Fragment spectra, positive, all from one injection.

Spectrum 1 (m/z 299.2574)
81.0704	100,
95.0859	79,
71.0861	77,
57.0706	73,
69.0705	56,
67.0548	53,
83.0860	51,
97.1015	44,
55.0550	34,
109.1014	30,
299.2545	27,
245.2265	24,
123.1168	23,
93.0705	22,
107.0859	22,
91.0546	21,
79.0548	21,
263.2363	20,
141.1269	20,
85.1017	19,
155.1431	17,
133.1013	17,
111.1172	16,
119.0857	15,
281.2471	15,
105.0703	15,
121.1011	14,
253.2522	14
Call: Composition C18H35O3+; not identified further. Class: Fatty Acyls. (p = 1.00). Retention time: 2.8 min.
Fragment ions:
55.0550 C4H7+
57.0706 C4H9+
67.0548 C5H7+
69.0705 C5H9+
71.0861 C5H11+
79.0548 C6H7+
81.0704 C6H9+
83.0860 C6H11+
85.1017 C6H13+
91.0546 C7H7+
93.0705 C7H9+
95.0859 C7H11+
97.1015 C7H13+
105.0703 C8H9+ loss of C10H26O3
107.0859 C8H11+ loss of C10H24O3
109.1014 C8H13+ loss of C10H22O3
111.1172 C8H15+ loss of C10H20O3
119.0857 C9H11+ loss of C9H24O3
121.1011 C9H13+ loss of C9H22O3
123.1168 C9H15+ loss of C9H20O3
133.1013 C10H13+ loss of C8H22O3
141.1269 C9H17O+ loss of C9H18O2
155.1431 C10H19O+ loss of C8H16O2
245.2265 C18H29+ loss of 3 H2O
253.2522 C17H33O+ loss of CH2O2
281.2471 C18H33O2+ loss of H2O

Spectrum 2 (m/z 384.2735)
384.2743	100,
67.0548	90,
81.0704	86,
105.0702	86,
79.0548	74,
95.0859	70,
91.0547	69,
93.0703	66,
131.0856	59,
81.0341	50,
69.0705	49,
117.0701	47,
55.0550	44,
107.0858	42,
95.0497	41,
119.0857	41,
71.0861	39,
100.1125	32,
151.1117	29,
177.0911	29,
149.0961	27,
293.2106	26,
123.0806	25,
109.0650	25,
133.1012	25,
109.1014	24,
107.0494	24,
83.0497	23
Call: Composition C21H38NO5+; not identified further. (p = 1.00). Retention time: 2.8 min.
Fragment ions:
55.0550 C4H7+
67.0548 C5H7+
69.0705 C5H9+
71.0861 C5H11+
79.0548 C6H7+
81.0341 C5H5O+
81.0704 C6H9+
83.0497 C5H7O+
91.0547 C7H7+
93.0703 C7H9+
95.0497 C6H7O+
95.0859 C7H11+
105.0702 C8H9+
107.0494 C7H7O+
107.0858 C8H11+
109.0650 C7H9O+
109.1014 C8H13+
117.0701 C9H9+
119.0857 C9H11+
123.0806 C8H11O+
131.0856 C10H11+
133.1012 C10H13+
149.0961 C10H13O+
151.1117 C10H15O+
177.0911 C11H13O2+
384.2743 C21H38NO5+ (precursor)

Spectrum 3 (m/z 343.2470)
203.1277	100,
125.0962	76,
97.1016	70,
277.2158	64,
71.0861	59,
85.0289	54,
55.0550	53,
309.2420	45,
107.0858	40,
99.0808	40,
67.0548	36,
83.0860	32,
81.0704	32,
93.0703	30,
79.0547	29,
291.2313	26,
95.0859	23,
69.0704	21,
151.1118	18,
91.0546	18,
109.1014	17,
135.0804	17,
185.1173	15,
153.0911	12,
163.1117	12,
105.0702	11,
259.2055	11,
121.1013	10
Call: Likely formula C19H34O5 ([M+H]+, ion C19H35O5+). (p = 0.91). Retention time: 2.9 min.
Fragment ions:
55.0550 C4H7+
67.0548 C5H7+
69.0704 C5H9+
71.0861 C5H11+
79.0547 C6H7+
81.0704 C6H9+
83.0860 C6H11+
85.0289 C4H5O2+
91.0546 C7H7+
93.0703 C7H9+
95.0859 C7H11+
97.1016 C7H13+
99.0808 C6H11O+
105.0702 C8H9+
107.0858 C8H11+
109.1014 C8H13+
121.1013 C9H13+
125.0962 C8H13O+
135.0804 C9H11O+
151.1118 C10H15O+ loss of C9H20O4
153.0911 C9H13O2+ loss of C10H22O3
163.1117 C11H15O+ loss of C8H20O4
185.1173 C10H17O3+ loss of C9H18O2
203.1277 C10H19O4+ loss of C9H16O
259.2055 C18H27O+ loss of CH8O4
277.2158 C18H29O2+ loss of CH6O3

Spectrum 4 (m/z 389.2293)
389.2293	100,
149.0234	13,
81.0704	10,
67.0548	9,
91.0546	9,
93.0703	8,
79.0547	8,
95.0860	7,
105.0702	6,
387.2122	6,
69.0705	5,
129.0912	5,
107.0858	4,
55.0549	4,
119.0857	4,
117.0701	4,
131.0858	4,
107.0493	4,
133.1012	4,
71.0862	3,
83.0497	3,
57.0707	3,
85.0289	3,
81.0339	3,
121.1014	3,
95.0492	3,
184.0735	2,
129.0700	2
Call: Likely formula C21H34O5 ([M+Na]+, ion C21H34NaO5+). (p = 0.96). Retention time: 2.9 min.
Fragment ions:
55.0549 C4H7+
57.0707 C4H9+
67.0548 C5H7+
69.0705 C5H9+
71.0862 C5H11+
79.0547 C6H7+
81.0339 C5H5O+
81.0704 C6H9+
83.0497 C5H7O+
85.0289 C4H5O2+
91.0546 C7H7+
93.0703 C7H9+
95.0492 C6H7O+
95.0860 C7H11+
105.0702 C8H9+
107.0493 C7H7O+
107.0858 C8H11+
117.0701 C9H9+
119.0857 C9H11+
121.1014 C9H13+
129.0700 C10H9+
129.0912 C7H13O2+
131.0858 C10H11+
133.1012 C10H13+
149.0234 C8H5O3+
184.0735 C9H12O4+•
389.2293 C21H34NaO5+ (precursor)

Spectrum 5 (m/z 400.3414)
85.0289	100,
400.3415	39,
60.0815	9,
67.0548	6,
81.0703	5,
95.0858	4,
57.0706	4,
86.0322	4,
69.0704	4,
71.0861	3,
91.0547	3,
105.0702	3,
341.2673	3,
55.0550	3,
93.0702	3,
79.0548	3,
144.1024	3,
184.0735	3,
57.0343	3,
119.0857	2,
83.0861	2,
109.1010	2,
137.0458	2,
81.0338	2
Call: Lipid: CAR 16:0 (C23H45NO4, [M+H]+). The spectrum gives chain length, not branching or attachment site. Retention time: 2.9 min.
Fragment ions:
60.0815 C3H10N+
67.0548 C5H7+
81.0703 C6H9+
85.0289 C4H5O2+
95.0858 C7H11+
400.3415 C23H46NO4+ (precursor)

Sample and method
Species: Mus musculus
Instrument: Q Exactive
Latitude and longitude as deposited: 35.19 N, 97.44 W
Extract: methanol-water (1:1)
Method: C8 column, positive mode, Q Exactive
Treatment: vehicle
Material: heart slices
Project: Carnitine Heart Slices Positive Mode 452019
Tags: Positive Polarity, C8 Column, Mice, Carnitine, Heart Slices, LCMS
